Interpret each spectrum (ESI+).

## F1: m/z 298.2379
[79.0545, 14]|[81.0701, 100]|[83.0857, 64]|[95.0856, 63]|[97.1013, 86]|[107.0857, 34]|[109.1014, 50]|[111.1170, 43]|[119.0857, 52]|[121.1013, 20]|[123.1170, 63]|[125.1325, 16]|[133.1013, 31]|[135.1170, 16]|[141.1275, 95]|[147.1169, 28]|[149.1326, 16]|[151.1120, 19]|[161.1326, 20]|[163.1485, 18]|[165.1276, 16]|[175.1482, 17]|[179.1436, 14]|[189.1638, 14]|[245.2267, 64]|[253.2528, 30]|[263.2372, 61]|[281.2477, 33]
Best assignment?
Composition C17H32NO3+; not identified further. It comes off at 10.5 min.
Peak formulas, by exact mass: m/z 189.1638 C14H21+ (loss of C3H11NO3) | m/z 179.1436 C12H19O+ (loss of C5H13NO2) | m/z 165.1276 C11H17O+ (loss of C6H15NO2) | m/z 163.1485 C12H19+ (loss of C5H13NO3) | m/z 161.1326 C12H17+ (loss of C5H15NO3) | m/z 151.1120 C10H15O+ (loss of C7H17NO2) | m/z 149.1326 C11H17+ (loss of C6H15NO3) | m/z 147.1169 C11H15+ (loss of C6H17NO3) | m/z 141.1275 C9H17O+ (loss of C8H15NO2) | m/z 135.1170 C10H15+ (loss of C7H17NO3) | m/z 133.1013 C10H13+ (loss of C7H19NO3) | m/z 125.1325 C9H17+ (loss of C8H15NO3) | m/z 123.1170 C9H15+ (loss of C8H17NO3) | m/z 121.1013 C9H13+ (loss of C8H19NO3) | m/z 119.0857 C9H11+ (loss of C8H21NO3) | m/z 111.1170 C8H15+ (loss of C9H17NO3) | m/z 109.1014 C8H13+ (loss of C9H19NO3) | m/z 107.0857 C8H11+ (loss of C9H21NO3) | m/z 97.1013 C7H13+ | m/z 95.0856 C7H11+ | m/z 83.0857 C6H11+ | m/z 81.0701 C6H9+ | m/z 79.0545 C6H7+

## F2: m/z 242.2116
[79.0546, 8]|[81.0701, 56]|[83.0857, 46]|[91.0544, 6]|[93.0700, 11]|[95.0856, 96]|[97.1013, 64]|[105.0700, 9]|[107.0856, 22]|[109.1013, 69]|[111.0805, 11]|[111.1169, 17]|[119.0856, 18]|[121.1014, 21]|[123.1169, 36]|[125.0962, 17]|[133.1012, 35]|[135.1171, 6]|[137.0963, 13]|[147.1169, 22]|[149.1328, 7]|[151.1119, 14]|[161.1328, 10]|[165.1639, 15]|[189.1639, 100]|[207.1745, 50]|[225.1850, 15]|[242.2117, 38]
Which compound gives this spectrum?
Composition C14H28NO2+; not identified further. It comes off at 10.6 min.
Peak formulas, by exact mass: m/z 242.2117 precursor | m/z 225.1850 C14H25O2+ (loss of NH3) | m/z 207.1745 C14H23O+ (loss of H2O + NH3) | m/z 189.1639 C14H21+ (loss of 2 H2O + NH3) | m/z 165.1639 C12H21+ (loss of C2H7NO2) | m/z 161.1328 C12H17+ (loss of C2H11NO2) | m/z 149.1328 C11H17+ (loss of C3H11NO2) | m/z 147.1169 C11H15+ (loss of C3H13NO2) | m/z 133.1012 C10H13+ (loss of C4H15NO2) | m/z 125.0962 C8H13O+ (loss of C6H15NO) | m/z 123.1169 C9H15+ (loss of C5H13NO2) | m/z 121.1014 C9H13+ (loss of C5H15NO2) | m/z 119.0856 C9H11+ (loss of C5H17NO2) | m/z 111.1169 C8H15+ (loss of C6H13NO2) | m/z 111.0805 C7H11O+ (loss of C7H17NO) | m/z 109.1013 C8H13+ (loss of C6H15NO2) | m/z 107.0856 C8H11+ (loss of C6H17NO2) | m/z 105.0700 C8H9+ (loss of C6H19NO2) | m/z 97.1013 C7H13+ (loss of C7H15NO2) | m/z 95.0856 C7H11+ (loss of C7H17NO2) | m/z 93.0700 C7H9+ (loss of C7H19NO2) | m/z 91.0544 C7H7+ (loss of C7H21NO2) | m/z 83.0857 C6H11+ (loss of C8H17NO2) | m/z 81.0701 C6H9+ (loss of C8H19NO2) | m/z 79.0546 C6H7+ (loss of C8H21NO2)

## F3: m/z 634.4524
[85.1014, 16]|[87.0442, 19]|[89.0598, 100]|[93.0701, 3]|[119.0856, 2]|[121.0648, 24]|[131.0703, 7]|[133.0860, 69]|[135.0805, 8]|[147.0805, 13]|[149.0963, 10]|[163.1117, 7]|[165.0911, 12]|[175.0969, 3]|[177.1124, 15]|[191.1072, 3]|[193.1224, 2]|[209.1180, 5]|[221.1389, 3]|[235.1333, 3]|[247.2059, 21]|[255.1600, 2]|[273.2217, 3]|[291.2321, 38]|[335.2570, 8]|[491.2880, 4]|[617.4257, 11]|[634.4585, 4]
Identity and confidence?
[M+NH4]+, C33H60O10, CCCCCCCCCc1ccc(OCCOCCOCCOCCOCCOCCOCCOCCOCCO)cc1, Nonoxynol-9 [level 2]. Compound class: Benzenoids / Phenol ethers. It comes off at 10.8 min.
Peak formulas, by exact mass: m/z 634.4585 precursor | m/z 617.4257 C33H61O10+ (loss of NH3) | m/z 291.2321 C19H31O2+ from *CCOCCOc1ccc(CCCCCCCCC)cc1 | m/z 273.2217 C19H29O+ | m/z 247.2059 C17H27O+ from *CCOc1ccc(CCCCCCCCC)cc1 | m/z 221.1389 C10H21O5+ from *CCOCCOCCOCCOCCO | m/z 209.1180 C12H17O3+ | m/z 193.1224 C12H17O2+ | m/z 191.1072 C12H15O2+ | m/z 177.1124 C8H17O4+ from *CCOCCOCCOCCO | m/z 175.0969 C8H15O4+ | m/z 165.0911 C10H13O2+ | m/z 163.1117 C11H15O+ | m/z 149.0963 C10H13O+ | m/z 147.0805 C10H11O+ | m/z 135.0805 C9H11O+ | m/z 133.0860 C6H13O3+ from *CCOCCOCCO | m/z 131.0703 C6H11O3+ | m/z 121.0648 C8H9O+ | m/z 119.0856 C9H11+ | m/z 93.0701 C7H9+ | m/z 89.0598 C4H9O2+ from *CCOCCO | m/z 87.0442 C4H7O2+ | m/z 85.1014 C6H13+ from *CCCCCC

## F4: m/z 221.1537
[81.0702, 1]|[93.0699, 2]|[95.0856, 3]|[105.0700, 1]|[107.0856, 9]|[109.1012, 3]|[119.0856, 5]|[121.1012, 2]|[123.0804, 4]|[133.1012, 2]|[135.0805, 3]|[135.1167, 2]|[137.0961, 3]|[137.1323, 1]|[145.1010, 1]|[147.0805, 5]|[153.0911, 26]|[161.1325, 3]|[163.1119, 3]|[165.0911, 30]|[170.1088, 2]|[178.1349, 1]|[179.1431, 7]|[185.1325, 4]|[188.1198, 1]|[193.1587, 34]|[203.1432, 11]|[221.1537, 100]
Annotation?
Composition C14H21O2+; not identified further. It comes off at 10.6 min.
Peak formulas, by exact mass: m/z 221.1537 precursor | m/z 203.1432 C14H19O+ (loss of H2O) | m/z 193.1587 C13H21O+ (loss of CO) | m/z 185.1325 C14H17+ (loss of 2 H2O) | m/z 179.1431 C12H19O+ (loss of C2H2O) | m/z 165.0911 C10H13O2+ (loss of C4H8) | m/z 163.1119 C11H15O+ (loss of C3H6O) | m/z 161.1325 C12H17+ (loss of C2H4O2) | m/z 153.0911 C9H13O2+ (loss of C5H8) | m/z 147.0805 C10H11O+ (loss of C4H10O) | m/z 137.0961 C9H13O+ (loss of C5H8O) | m/z 135.1167 C10H15+ (loss of C4H6O2) | m/z 135.0805 C9H11O+ (loss of C5H10O) | m/z 133.1012 C10H13+ (loss of C4H8O2) | m/z 123.0804 C8H11O+ (loss of C6H10O) | m/z 121.1012 C9H13+ (loss of C5H8O2) | m/z 119.0856 C9H11+ (loss of C5H10O2) | m/z 109.1012 C8H13+ (loss of C6H8O2) | m/z 107.0856 C8H11+ (loss of C6H10O2) | m/z 95.0856 C7H11+ (loss of C7H10O2) | m/z 93.0699 C7H9+ (loss of C7H12O2)

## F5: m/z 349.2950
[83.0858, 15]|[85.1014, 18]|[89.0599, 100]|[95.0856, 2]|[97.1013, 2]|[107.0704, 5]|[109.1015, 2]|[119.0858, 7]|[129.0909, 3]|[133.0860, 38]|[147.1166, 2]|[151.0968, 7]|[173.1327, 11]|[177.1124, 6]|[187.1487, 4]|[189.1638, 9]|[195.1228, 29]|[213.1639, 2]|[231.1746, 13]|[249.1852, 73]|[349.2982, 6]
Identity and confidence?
Likely formula C19H40O5 ([M+H]+, ion C19H41O5+). Class: Organooxygen compounds. It comes off at 10.8 min.
Peak formulas, by exact mass: m/z 349.2982 precursor | m/z 195.1228 C8H19O5+ (loss of C11H22) | m/z 189.1638 C14H21+ (loss of C5H20O5) | m/z 173.1327 C13H17+ (loss of C6H24O5) | m/z 151.0968 C6H15O4+ (loss of C13H26O) | m/z 119.0858 C9H11+ | m/z 107.0704 C4H11O3+ | m/z 85.1014 C6H13+ | m/z 83.0858 C6H11+

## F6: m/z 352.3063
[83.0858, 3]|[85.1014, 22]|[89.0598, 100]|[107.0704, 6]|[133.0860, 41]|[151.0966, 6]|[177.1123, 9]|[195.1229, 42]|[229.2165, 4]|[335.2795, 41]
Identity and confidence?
Likely formula C18H38O5 ([M+NH4]+, ion C18H42NO5+). Class: Organooxygen compounds. It comes off at 10.4 min.
Peak formulas, by exact mass: m/z 335.2795 C18H39O5+ (loss of NH3) | m/z 195.1229 C8H19O5+ (loss of C10H23N) | m/z 151.0966 C6H15O4+ | m/z 107.0704 C4H11O3+ | m/z 85.1014 C6H13+
Structure candidates for C18H38O5 [M+NH4]+, most likely first: 2-[2-[2-(2-decoxyethoxy)ethoxy]ethoxy]ethanol, CCCCCCCCCCOCCOCCOCCOCCO, p=0.37 | 2-[2-[2-[2-(8-methylnonoxy)ethoxy]ethoxy]ethoxy]ethanol, CC(C)CCCCCCCOCCOCCOCCOCCO, p=0.05 | other, p=0.58

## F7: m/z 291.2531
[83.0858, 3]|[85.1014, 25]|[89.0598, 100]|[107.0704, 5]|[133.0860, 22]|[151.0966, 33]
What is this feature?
Composition C16H35O4+; not identified further. Class: Organooxygen compounds. It comes off at 10.4 min.
Peak formulas, by exact mass: m/z 151.0966 C6H15O4+ (loss of C10H20) | m/z 107.0704 C4H11O3+ (loss of C12H24O) | m/z 85.1014 C6H13+

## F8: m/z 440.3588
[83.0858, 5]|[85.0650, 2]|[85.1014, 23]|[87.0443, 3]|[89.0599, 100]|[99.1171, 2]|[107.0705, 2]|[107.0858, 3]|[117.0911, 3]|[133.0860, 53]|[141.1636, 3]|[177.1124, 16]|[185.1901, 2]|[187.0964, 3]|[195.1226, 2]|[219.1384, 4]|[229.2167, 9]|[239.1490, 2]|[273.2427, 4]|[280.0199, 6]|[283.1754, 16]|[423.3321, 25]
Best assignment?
Likely formula C22H46O7 ([M+NH4]+, ion C22H50NO7+). Class: Organooxygen compounds. It comes off at 10.4 min.
Peak formulas, by exact mass: m/z 423.3321 C22H47O7+ (loss of NH3) | m/z 283.1754 C12H27O7+ (loss of C10H23N) | m/z 229.2167 C14H29O2+ | m/z 219.1384 C14H19O2+ | m/z 177.1124 C8H17O4+ | m/z 133.0860 C6H13O3+ | m/z 89.0599 C4H9O2+ | m/z 85.1014 C6H13+ | m/z 83.0858 C6H11+
Structure candidates for C22H46O7 [M+NH4]+, most likely first: CCCCCCCCCCOCCOCCOCCOCCOCCOCCO, p=0.45 | CC(C)CCCCCCCOCCOCCOCCOCCOCCOCCO, p=0.06 | other, p=0.49

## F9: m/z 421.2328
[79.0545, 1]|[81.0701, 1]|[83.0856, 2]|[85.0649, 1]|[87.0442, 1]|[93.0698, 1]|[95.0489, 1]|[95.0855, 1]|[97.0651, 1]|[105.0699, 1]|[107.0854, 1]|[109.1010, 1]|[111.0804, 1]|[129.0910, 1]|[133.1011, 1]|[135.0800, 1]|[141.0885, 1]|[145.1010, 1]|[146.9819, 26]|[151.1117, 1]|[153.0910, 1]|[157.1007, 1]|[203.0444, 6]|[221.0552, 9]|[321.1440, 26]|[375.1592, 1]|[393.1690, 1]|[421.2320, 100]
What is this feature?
Likely formula C18H39O7P ([M+Na]+, ion C18H39NaO7P+). Class: Organic phosphoric acids and derivatives. It comes off at 10.5 min.
Peak formulas, by exact mass: m/z 421.2320 precursor | m/z 321.1440 C12H27NaO6P+ (loss of C6H12O) | m/z 221.0552 C6H15NaO5P+ | m/z 203.0444 C6H13NaO4P+ | m/z 146.9819 C2H5NaO4P+ | m/z 141.0885 C6H14NaO2+ | m/z 93.0698 C7H9+ | m/z 83.0856 C6H11+
Structure candidates for C18H39O7P [M+Na]+, most likely first: Tri(butoxyethyl)phosphate, CCCCOCCOP(=O)(OCCOCCCC)OCCOCCCC, p=0.17 | other, p=0.83

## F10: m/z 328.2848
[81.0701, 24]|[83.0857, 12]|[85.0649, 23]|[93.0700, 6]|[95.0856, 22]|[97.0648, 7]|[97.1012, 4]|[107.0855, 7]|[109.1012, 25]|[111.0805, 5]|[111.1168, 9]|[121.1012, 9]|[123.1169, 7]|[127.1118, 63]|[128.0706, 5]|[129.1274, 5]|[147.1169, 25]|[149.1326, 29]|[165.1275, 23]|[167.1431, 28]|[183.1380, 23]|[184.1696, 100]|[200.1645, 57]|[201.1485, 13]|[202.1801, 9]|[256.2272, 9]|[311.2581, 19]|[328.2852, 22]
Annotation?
Composition C19H38NO3+; not identified further. It comes off at 10.6 min.
Peak formulas, by exact mass: m/z 328.2852 precursor | m/z 311.2581 C19H35O3+ (loss of NH3) | m/z 256.2272 C15H30NO2+ (loss of C4H8O) | m/z 202.1801 C11H24NO2+ (loss of C8H14O) | m/z 201.1485 C11H21O3+ (loss of C8H17N) | m/z 200.1645 C11H22NO2+ (loss of C8H16O) | m/z 184.1696 C11H22NO+ (loss of C8H16O2) | m/z 183.1380 C11H19O2+ (loss of C8H19NO) | m/z 167.1431 C11H19O+ (loss of C8H19NO2) | m/z 165.1275 C11H17O+ (loss of C8H21NO2) | m/z 149.1326 C11H17+ (loss of C8H21NO3) | m/z 147.1169 C11H15+ (loss of C8H23NO3) | m/z 129.1274 C8H17O+ (loss of C11H21NO2) | m/z 127.1118 C8H15O+ | m/z 123.1169 C9H15+ | m/z 121.1012 C9H13+ | m/z 111.1168 C8H15+ | m/z 111.0805 C7H11O+ | m/z 109.1012 C8H13+ | m/z 107.0855 C8H11+ | m/z 97.1012 C7H13+ | m/z 97.0648 C6H9O+ | m/z 95.0856 C7H11+ | m/z 93.0700 C7H9+ | m/z 85.0649 C5H9O+ | m/z 83.0857 C6H11+ | m/z 81.0701 C6H9+

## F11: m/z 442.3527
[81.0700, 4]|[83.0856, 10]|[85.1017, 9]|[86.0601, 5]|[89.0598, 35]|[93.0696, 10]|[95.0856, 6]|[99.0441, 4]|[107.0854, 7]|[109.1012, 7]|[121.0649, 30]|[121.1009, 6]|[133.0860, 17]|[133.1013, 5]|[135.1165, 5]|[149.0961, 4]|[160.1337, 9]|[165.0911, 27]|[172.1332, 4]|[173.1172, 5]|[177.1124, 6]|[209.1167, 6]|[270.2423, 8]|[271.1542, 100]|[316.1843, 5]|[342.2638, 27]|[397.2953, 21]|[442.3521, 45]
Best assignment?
Composition C25H48NO5+; not identified further. It comes off at 10.8 min.
Peak formulas, by exact mass: m/z 442.3521 precursor | m/z 397.2953 C23H41O5+ (loss of C2H7N) | m/z 342.2638 C19H36NO4+ (loss of C6H12O) | m/z 271.1542 C14H23O5+ (loss of C11H25N) | m/z 270.2423 C16H32NO2+ (loss of C9H16O3) | m/z 209.1167 C12H17O3+ | m/z 173.1172 C9H17O3+ | m/z 172.1332 C9H18NO2+ | m/z 165.0911 C10H13O2+ | m/z 160.1337 C8H18NO2+ | m/z 149.0961 C10H13O+ | m/z 135.1165 C10H15+ | m/z 133.1013 C10H13+ | m/z 121.1009 C9H13+ | m/z 121.0649 C8H9O+ | m/z 109.1012 C8H13+ | m/z 107.0854 C8H11+ | m/z 99.0441 C5H7O2+ | m/z 95.0856 C7H11+ | m/z 93.0696 C7H9+ | m/z 85.1017 C6H13+ | m/z 83.0856 C6H11+ | m/z 81.0700 C6H9+

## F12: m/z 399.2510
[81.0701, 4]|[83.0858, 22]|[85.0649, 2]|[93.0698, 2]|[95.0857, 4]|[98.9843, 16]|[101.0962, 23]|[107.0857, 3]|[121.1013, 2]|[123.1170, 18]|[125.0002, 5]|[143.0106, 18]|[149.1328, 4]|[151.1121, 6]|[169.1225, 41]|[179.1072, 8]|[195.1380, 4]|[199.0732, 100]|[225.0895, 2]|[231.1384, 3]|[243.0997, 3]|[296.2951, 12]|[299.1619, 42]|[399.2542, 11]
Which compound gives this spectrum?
[M+H]+ of C18H39O7P. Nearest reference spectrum Tri(butoxyethyl)phosphate, CCCCOCCOP(=O)(OCCOCCCC)OCCOCCCC; the fit is partial, so an isomer is as likely. (Organic acids and derivatives > Organic phosphoric acids and derivatives). It comes off at 10.5 min.
Peak formulas, by exact mass: m/z 399.2542 precursor | m/z 299.1619 C12H28O6P+ (loss of C6H12O) | m/z 243.0997 C8H20O6P+ (loss of C10H20O) | m/z 225.0895 C8H18O5P+ (loss of C10H22O2) | m/z 199.0732 C6H16O5P+ | m/z 143.0106 C2H8O5P+ | m/z 125.0002 C2H6O4P+ | m/z 101.0962 C6H13O+ | m/z 98.9843 H4O4P+ | m/z 83.0858 C6H11+

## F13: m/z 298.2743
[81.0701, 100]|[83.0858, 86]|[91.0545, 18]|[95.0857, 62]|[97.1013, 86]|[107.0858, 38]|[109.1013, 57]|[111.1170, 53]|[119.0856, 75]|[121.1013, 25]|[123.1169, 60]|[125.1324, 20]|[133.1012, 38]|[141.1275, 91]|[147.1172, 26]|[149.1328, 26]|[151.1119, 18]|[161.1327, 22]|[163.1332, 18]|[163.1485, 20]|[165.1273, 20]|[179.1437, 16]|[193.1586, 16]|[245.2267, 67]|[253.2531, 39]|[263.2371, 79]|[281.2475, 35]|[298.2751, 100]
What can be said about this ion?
Composition C18H36NO2+; not identified further. Class: Fatty Acyls. It comes off at 10.5 min.
Peak formulas, by exact mass: m/z 298.2751 precursor | m/z 281.2475 C18H33O2+ (loss of NH3) | m/z 263.2371 C18H31O+ (loss of H2O + NH3) | m/z 253.2531 C17H33O+ (loss of CH3NO) | m/z 245.2267 C18H29+ (loss of 2 H2O + NH3) | m/z 163.1485 C12H19+ (loss of C6H17NO2) | m/z 161.1327 C12H17+ (loss of C6H19NO2) | m/z 151.1119 C10H15O+ (loss of C8H21NO) | m/z 149.1328 C11H17+ (loss of C7H19NO2) | m/z 147.1172 C11H15+ (loss of C7H21NO2) | m/z 141.1275 C9H17O+ (loss of C9H19NO) | m/z 133.1012 C10H13+ (loss of C8H23NO2) | m/z 125.1324 C9H17+ (loss of C9H19NO2) | m/z 123.1169 C9H15+ (loss of C9H21NO2) | m/z 121.1013 C9H13+ (loss of C9H23NO2) | m/z 119.0856 C9H11+ (loss of C9H25NO2) | m/z 111.1170 C8H15+ (loss of C10H21NO2) | m/z 109.1013 C8H13+ (loss of C10H23NO2) | m/z 107.0858 C8H11+ (loss of C10H25NO2) | m/z 97.1013 C7H13+ | m/z 95.0857 C7H11+ | m/z 91.0545 C7H7+ | m/z 83.0858 C6H11+ | m/z 81.0701 C6H9+

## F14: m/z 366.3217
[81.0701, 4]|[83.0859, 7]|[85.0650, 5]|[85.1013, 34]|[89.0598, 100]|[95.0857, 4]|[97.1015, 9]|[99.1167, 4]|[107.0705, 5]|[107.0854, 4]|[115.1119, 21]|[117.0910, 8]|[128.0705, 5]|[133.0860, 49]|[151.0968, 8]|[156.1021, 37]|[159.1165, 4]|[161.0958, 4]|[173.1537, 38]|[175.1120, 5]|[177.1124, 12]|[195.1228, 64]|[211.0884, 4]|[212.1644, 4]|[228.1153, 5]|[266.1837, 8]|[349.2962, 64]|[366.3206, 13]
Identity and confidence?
Composition C19H44NO5+; not identified further. Class: Organooxygen compounds. It comes off at 10.6 min.
Peak formulas, by exact mass: m/z 366.3206 precursor | m/z 349.2962 C19H41O5+ (loss of NH3) | m/z 195.1228 C8H19O5+ (loss of C11H25N) | m/z 173.1537 C10H21O2+ (loss of C9H23NO3) | m/z 156.1021 C8H14NO2+ | m/z 151.0968 C6H15O4+ | m/z 117.0910 C6H13O2+ | m/z 115.1119 C7H15O+ | m/z 107.0854 C8H11+ | m/z 107.0705 C4H11O3+ | m/z 97.1015 C7H13+ | m/z 95.0857 C7H11+ | m/z 85.1013 C6H13+ | m/z 85.0650 C5H9O+ | m/z 83.0859 C6H11+ | m/z 81.0701 C6H9+

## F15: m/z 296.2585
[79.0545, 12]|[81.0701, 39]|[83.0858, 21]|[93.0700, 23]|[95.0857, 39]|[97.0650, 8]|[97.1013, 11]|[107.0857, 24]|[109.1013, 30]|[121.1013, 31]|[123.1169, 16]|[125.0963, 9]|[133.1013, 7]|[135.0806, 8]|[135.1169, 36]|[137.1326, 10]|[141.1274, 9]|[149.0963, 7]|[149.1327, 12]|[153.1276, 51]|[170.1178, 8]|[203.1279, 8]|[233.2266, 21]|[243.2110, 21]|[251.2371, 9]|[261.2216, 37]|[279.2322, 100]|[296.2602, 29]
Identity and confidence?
Composition C18H34NO2+; not identified further. It comes off at 10.4 min.
Peak formulas, by exact mass: m/z 296.2602 precursor | m/z 279.2322 C18H31O2+ (loss of NH3) | m/z 261.2216 C18H29O+ (loss of H2O + NH3) | m/z 251.2371 C17H31O+ (loss of CH3NO) | m/z 243.2110 C18H27+ (loss of 2 H2O + NH3) | m/z 233.2266 C17H29+ (loss of CH5NO2) | m/z 170.1178 C9H16NO2+ (loss of C9H18) | m/z 153.1276 C10H17O+ (loss of C8H17NO) | m/z 149.1327 C11H17+ (loss of C7H17NO2) | m/z 149.0963 C10H13O+ (loss of C8H21NO) | m/z 141.1274 C9H17O+ (loss of C9H17NO) | m/z 137.1326 C10H17+ (loss of C8H17NO2) | m/z 135.1169 C10H15+ (loss of C8H19NO2) | m/z 135.0806 C9H11O+ (loss of C9H23NO) | m/z 133.1013 C10H13+ (loss of C8H21NO2) | m/z 125.0963 C8H13O+ (loss of C10H21NO) | m/z 123.1169 C9H15+ (loss of C9H19NO2) | m/z 121.1013 C9H13+ (loss of C9H21NO2) | m/z 109.1013 C8H13+ (loss of C10H21NO2) | m/z 107.0857 C8H11+ (loss of C10H23NO2) | m/z 97.1013 C7H13+ (loss of C11H21NO2) | m/z 97.0650 C6H9O+ (loss of C12H25NO) | m/z 95.0857 C7H11+ | m/z 93.0700 C7H9+ | m/z 83.0858 C6H11+ | m/z 81.0701 C6H9+ | m/z 79.0545 C6H7+

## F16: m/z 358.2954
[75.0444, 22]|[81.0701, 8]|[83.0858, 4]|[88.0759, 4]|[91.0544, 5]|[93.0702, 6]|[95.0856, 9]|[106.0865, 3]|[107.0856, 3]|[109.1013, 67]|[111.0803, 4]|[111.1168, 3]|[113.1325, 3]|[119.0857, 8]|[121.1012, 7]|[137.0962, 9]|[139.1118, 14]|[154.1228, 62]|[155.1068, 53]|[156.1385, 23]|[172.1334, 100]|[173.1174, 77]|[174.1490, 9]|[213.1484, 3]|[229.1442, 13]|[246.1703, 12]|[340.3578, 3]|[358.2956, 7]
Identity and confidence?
Composition C20H40NO4+; not identified further. It comes off at 10.6 min.
Peak formulas, by exact mass: m/z 358.2956 precursor | m/z 246.1703 C12H24NO4+ (loss of C8H16) | m/z 229.1442 C12H21O4+ (loss of C8H19N) | m/z 174.1490 C9H20NO2+ (loss of C11H20O2) | m/z 173.1174 C9H17O3+ (loss of C11H23NO) | m/z 172.1334 C9H18NO2+ (loss of C11H22O2) | m/z 156.1385 C9H18NO+ | m/z 155.1068 C9H15O2+ | m/z 154.1228 C9H16NO+ | m/z 139.1118 C9H15O+ | m/z 137.0962 C9H13O+ | m/z 121.1012 C9H13+ | m/z 119.0857 C9H11+ | m/z 109.1013 C8H13+ | m/z 95.0856 C7H11+ | m/z 93.0702 C7H9+ | m/z 91.0544 C7H7+ | m/z 83.0858 C6H11+ | m/z 81.0701 C6H9+ | m/z 75.0444 C3H7O2+

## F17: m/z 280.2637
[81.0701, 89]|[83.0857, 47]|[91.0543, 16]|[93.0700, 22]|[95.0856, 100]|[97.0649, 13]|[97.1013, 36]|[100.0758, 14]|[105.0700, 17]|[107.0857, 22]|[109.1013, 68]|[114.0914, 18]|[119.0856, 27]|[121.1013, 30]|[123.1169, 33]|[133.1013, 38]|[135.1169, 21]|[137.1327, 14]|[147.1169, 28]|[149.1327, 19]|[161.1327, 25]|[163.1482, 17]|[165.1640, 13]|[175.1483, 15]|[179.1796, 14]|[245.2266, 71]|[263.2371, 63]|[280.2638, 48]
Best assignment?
Composition C18H34NO+; not identified further. Class: Fatty Acyls. It comes off at 10.7 min.
Peak formulas, by exact mass: m/z 280.2638 precursor | m/z 263.2371 C18H31O+ (loss of NH3) | m/z 245.2266 C18H29+ (loss of H2O + NH3) | m/z 179.1796 C13H23+ (loss of C5H11NO) | m/z 165.1640 C12H21+ (loss of C6H13NO) | m/z 163.1482 C12H19+ (loss of C6H15NO) | m/z 149.1327 C11H17+ (loss of C7H17NO) | m/z 147.1169 C11H15+ (loss of C7H19NO) | m/z 137.1327 C10H17+ (loss of C8H17NO) | m/z 135.1169 C10H15+ (loss of C8H19NO) | m/z 133.1013 C10H13+ (loss of C8H21NO) | m/z 123.1169 C9H15+ (loss of C9H19NO) | m/z 121.1013 C9H13+ (loss of C9H21NO) | m/z 119.0856 C9H11+ (loss of C9H23NO) | m/z 114.0914 C6H12NO+ (loss of C12H22) | m/z 109.1013 C8H13+ (loss of C10H21NO) | m/z 107.0857 C8H11+ (loss of C10H23NO) | m/z 105.0700 C8H9+ (loss of C10H25NO) | m/z 100.0758 C5H10NO+ (loss of C13H24) | m/z 97.1013 C7H13+ (loss of C11H21NO) | m/z 97.0649 C6H9O+ (loss of C12H25N) | m/z 95.0856 C7H11+ (loss of C11H23NO) | m/z 93.0700 C7H9+ (loss of C11H25NO) | m/z 91.0543 C7H7+ (loss of C11H27NO) | m/z 83.0857 C6H11+ (loss of C12H23NO) | m/z 81.0701 C6H9+ (loss of C12H25NO)

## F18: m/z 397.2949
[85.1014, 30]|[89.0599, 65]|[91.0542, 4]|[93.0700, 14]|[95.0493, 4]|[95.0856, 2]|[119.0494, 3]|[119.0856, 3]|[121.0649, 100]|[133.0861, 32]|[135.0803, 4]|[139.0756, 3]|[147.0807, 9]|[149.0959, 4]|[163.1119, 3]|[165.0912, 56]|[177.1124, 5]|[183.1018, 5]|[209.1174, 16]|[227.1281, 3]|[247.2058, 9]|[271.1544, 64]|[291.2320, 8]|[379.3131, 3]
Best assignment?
Composition C23H41O5+; not identified further. It comes off at 10.8 min.
Peak formulas, by exact mass: m/z 291.2320 C19H31O2+ (loss of C4H10O3) | m/z 271.1544 C14H23O5+ (loss of C9H18) | m/z 247.2058 C17H27O+ (loss of C6H14O4) | m/z 209.1174 C12H17O3+ (loss of C11H24O2) | m/z 183.1018 C10H15O3+ | m/z 165.0912 C10H13O2+ | m/z 147.0807 C10H11O+ | m/z 135.0803 C9H11O+ | m/z 121.0649 C8H9O+ | m/z 95.0493 C6H7O+ | m/z 93.0700 C7H9+ | m/z 91.0542 C7H7+ | m/z 85.1014 C6H13+

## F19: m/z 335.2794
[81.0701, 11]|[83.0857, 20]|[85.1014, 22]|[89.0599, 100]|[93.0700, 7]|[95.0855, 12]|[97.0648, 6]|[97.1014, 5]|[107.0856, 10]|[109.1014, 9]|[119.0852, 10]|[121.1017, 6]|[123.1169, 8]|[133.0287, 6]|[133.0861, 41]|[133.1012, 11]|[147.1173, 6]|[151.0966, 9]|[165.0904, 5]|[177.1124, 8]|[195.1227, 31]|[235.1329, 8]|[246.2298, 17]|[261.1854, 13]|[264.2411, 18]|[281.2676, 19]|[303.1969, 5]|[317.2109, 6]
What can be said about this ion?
Likely formula C18H38O5 ([M+H]+, ion C18H39O5+). Class: Organooxygen compounds. It comes off at 10.5 min.
Peak formulas, by exact mass: m/z 195.1227 C8H19O5+ (loss of C10H20) | m/z 151.0966 C6H15O4+ (loss of C12H24O) | m/z 147.1173 C11H15+ (loss of C7H24O5) | m/z 133.1012 C10H13+ | m/z 123.1169 C9H15+ | m/z 121.1017 C9H13+ | m/z 119.0852 C9H11+ | m/z 109.1014 C8H13+ | m/z 107.0856 C8H11+ | m/z 97.1014 C7H13+ | m/z 97.0648 C6H9O+ | m/z 95.0855 C7H11+ | m/z 93.0700 C7H9+ | m/z 85.1014 C6H13+ | m/z 83.0857 C6H11+ | m/z 81.0701 C6H9+
Structure candidates for C18H38O5 [M+H]+, most likely first: 2-[2-[2-(2-decoxyethoxy)ethoxy]ethoxy]ethanol, CCCCCCCCCCOCCOCCOCCOCCO, p=0.30 | 2-[2-[2-[2-(3-methylnonoxy)ethoxy]ethoxy]ethoxy]ethanol, CCCCCCC(C)CCOCCOCCOCCOCCO, p=0.07 | 2-[2-[2-[2-(8-methylnonoxy)ethoxy]ethoxy]ethoxy]ethanol, CC(C)CCCCCCCOCCOCCOCCOCCO, p=0.06 | 2-[2-[2-[2-(7-methylnonoxy)ethoxy]ethoxy]ethoxy]ethanol, CCC(C)CCCCCCOCCOCCOCCOCCO, p=0.03 | other, p=0.54

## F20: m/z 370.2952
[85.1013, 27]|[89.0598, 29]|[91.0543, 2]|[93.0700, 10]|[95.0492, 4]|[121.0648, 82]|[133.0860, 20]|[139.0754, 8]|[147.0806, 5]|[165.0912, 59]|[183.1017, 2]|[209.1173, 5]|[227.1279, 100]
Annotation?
Likely formula C21H36O4 ([M+NH4]+, ion C21H40NO4+). Class: Phenol ethers. It comes off at 10.8 min.
Peak formulas, by exact mass: m/z 227.1279 C12H19O4+ (loss of C9H21N) | m/z 165.0912 C10H13O2+ | m/z 147.0806 C10H11O+ | m/z 139.0754 C8H11O2+ | m/z 121.0648 C8H9O+ | m/z 95.0492 C6H7O+ | m/z 93.0700 C7H9+ | m/z 85.1013 C6H13+
Structure candidates for C21H36O4 [M+NH4]+, most likely first: CCCCCCC(C)(C)c1ccc(OCCOCCOCCO)cc1, p=0.29 | other, p=0.71

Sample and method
Source given for the study: environmental samples
Acquired on: Q Exactive
Setting: coral reef
Material: reef water dissolved organic matter
Study: Moorea2021 Diel PearlJam Recharge
Repository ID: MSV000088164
